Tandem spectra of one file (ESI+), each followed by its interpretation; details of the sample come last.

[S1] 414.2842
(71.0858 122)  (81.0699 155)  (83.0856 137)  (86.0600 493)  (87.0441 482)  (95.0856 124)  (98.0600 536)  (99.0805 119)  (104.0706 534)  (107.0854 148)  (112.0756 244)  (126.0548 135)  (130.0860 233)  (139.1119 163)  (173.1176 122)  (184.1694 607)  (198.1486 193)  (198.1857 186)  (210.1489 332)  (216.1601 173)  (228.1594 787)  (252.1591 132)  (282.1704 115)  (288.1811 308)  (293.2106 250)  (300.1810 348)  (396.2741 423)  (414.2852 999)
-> Ion C22H40NO6+, likely [M+H]+ of C22H39NO6; structure open. Estimated probability 0.82. Observed at 4.0 min.
Peak assignments: 71.0858: C5H11+; 81.0699: C6H9+; 83.0856: C6H11+; 86.0600: C4H8NO+; 87.0441: C4H7O2+; 95.0856: C7H11+; 98.0600: C5H8NO+; 99.0805: C6H11O+; 104.0706: C4H10NO2+; 107.0854: C8H11+; 112.0756: C6H10NO+; 126.0548: C6H8NO2+; 130.0860: C6H12NO2+; 139.1119: C9H15O+; 173.1176: C9H17O3+; 184.1694: C11H22NO+; 198.1486: C11H20NO2+; 198.1857: C12H24NO+; 210.1489: C12H20NO2+; 216.1601: C11H22NO3+; 228.1594: C12H22NO3+; 252.1591: C14H22NO3+; 282.1704: C15H24NO4+; 288.1811: C14H26NO5+; 293.2106: C18H29O3+; 300.1810: C15H26NO5+; 396.2741: C22H38NO5+ loss of H2O; 414.2852: C22H40NO6+ (precursor)

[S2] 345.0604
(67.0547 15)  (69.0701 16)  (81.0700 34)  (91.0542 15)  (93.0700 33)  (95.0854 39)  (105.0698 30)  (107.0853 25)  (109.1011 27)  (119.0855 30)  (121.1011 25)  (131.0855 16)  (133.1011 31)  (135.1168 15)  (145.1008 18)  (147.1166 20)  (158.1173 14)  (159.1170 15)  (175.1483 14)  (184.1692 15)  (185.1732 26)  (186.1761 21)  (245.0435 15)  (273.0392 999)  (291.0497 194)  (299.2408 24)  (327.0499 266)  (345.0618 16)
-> Ion formula C17H13O8+; adduct and structure open. Estimated probability 0.99. Observed at 4.0 min.
Peak assignments: 273.0392: C14H9O6+ loss of C3H4O2; 291.0497: C14H11O7+ loss of C3H2O; 327.0499: C17H11O7+ loss of H2O; 345.0618: C17H13O8+ (precursor)

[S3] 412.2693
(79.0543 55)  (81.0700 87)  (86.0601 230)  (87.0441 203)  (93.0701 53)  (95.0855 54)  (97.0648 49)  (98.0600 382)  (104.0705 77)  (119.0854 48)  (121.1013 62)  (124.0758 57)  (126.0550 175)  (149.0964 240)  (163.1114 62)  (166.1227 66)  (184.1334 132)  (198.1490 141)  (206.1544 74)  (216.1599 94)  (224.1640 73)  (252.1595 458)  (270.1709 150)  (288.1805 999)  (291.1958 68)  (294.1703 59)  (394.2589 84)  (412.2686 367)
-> Ion formula C22H38NO6+; adduct and structure open. Estimated probability 0.95. Observed at 4.0 min.
Peak assignments: 79.0543: C6H7+; 81.0700: C6H9+; 86.0601: C4H8NO+; 87.0441: C4H7O2+; 93.0701: C7H9+; 95.0855: C7H11+; 97.0648: C6H9O+; 98.0600: C5H8NO+; 104.0705: C4H10NO2+; 119.0854: C9H11+; 124.0758: C7H10NO+; 126.0550: C6H8NO2+; 149.0964: C10H13O+; 163.1114: C11H15O+; 166.1227: C10H16NO+; 184.1334: C10H18NO2+; 198.1490: C11H20NO2+; 206.1544: C13H20NO+; 216.1599: C11H22NO3+; 224.1640: C13H22NO2+; 252.1595: C14H22NO3+; 270.1709: C14H24NO4+; 288.1805: C14H26NO5+; 291.1958: C18H27O3+; 294.1703: C16H24NO4+; 394.2589: C22H36NO5+ loss of H2O; 412.2686: C22H38NO6+ (precursor)

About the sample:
Source given for the study: environmental samples
Mass spectrometer: Q Exactive
Preparation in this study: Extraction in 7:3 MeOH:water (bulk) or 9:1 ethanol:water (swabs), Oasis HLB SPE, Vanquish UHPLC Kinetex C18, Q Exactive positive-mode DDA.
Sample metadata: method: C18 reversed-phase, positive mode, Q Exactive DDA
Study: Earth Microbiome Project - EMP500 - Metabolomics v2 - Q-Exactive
